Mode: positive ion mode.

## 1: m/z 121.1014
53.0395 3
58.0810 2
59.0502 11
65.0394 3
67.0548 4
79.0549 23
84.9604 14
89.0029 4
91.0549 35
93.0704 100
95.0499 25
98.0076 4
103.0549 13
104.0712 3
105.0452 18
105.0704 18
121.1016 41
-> The ion is C9H13+. Observed at 920 s.
Peaks: 79.0549 C6H7+ (C3H6 lost); 91.0549 C7H7+ (C2H6 lost); 93.0704 C7H9+ (C2H4 lost); 105.0704 C8H9+ (CH4 lost); 121.1016 C9H13+ precursor
Ranked candidates for C9H14O [M+H-H2O]+: 6% 2-methylocta-3,5,7-trien-2-ol, C=CC=CC=CC(C)(C)O; 6% nona-3,5,7-trien-2-ol, CC=CC=CC=CC(C)O; 4% 2,6-dimethylhept-5-en-3-yn-2-ol, CC(C)=CC#CC(C)(C)O; 84% other

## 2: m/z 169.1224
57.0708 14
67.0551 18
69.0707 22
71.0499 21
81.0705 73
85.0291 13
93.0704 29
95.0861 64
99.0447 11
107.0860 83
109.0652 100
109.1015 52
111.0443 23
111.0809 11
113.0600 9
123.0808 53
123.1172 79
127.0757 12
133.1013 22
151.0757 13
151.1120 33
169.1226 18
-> The ion is C10H17O2+. Observed at 920 s.
Peaks: 57.0708 C4H9+; 67.0551 C5H7+; 69.0707 C5H9+; 71.0499 C4H7O+ (C6H10O lost); 81.0705 C6H9+ (C4H8O2 lost); 85.0291 C4H5O2+ (C6H12 lost); 93.0704 C7H9+ (C3H8O2 lost); 95.0861 C7H11+ (C3H6O2 lost); 99.0447 C5H7O2+ (C5H10 lost); 107.0860 C8H11+ (C2H6O2 lost); 109.0652 C7H9O+ (C3H8O lost); 109.1015 C8H13+ (C2H4O2 lost); 111.0443 C6H7O2+ (C4H10 lost); 111.0809 C7H11O+ (C3H6O lost); 113.0600 C6H9O2+ (C4H8 lost); 123.0808 C8H11O+ (C2H6O lost); 123.1172 C9H15+ (CH2O2 lost); 127.0757 C7H11O2+ (C3H6 lost); 133.1013 C10H13+ (2 H2O lost); 151.1120 C10H15O+ (H2O lost); 169.1226 C10H17O2+ precursor

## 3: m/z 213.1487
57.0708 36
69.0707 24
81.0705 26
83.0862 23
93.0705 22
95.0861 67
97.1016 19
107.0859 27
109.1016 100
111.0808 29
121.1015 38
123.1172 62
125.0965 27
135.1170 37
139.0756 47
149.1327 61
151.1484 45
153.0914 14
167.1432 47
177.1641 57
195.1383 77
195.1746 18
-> The ion is C12H21O3+. Observed at 919 s.
Peaks: 57.0708 C4H9+; 69.0707 C5H9+; 81.0705 C6H9+; 83.0862 C6H11+; 93.0705 C7H9+; 95.0861 C7H11+; 97.1016 C7H13+; 107.0859 C8H11+; 109.1016 C8H13+; 111.0808 C7H11O+; 121.1015 C9H13+ (C3H8O3 lost); 123.1172 C9H15+ (C3H6O3 lost); 125.0965 C8H13O+ (C4H8O2 lost); 135.1170 C10H15+ (C2H6O3 lost); 139.0756 C8H11O2+ (C4H10O lost); 149.1327 C11H17+ (CH2O2 + H2O lost); 151.1484 C11H19+ (CH2O3 lost); 153.0914 C9H13O2+ (C3H8O lost); 167.1432 C11H19O+ (CH2O2 lost); 195.1383 C12H19O2+ (H2O lost)

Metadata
Sample origin: Mus musculus
Mass spectrometer: Q-Exactive
Study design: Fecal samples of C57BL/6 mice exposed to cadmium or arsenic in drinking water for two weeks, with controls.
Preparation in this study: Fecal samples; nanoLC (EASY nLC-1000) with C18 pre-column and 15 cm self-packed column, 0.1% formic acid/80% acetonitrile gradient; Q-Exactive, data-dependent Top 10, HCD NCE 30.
Run details: medium: drinking water; method: nanoLC Q-Exactive positive DDA; strain: C57BL/6; material: feces; time: 2 weeks exposure
Title: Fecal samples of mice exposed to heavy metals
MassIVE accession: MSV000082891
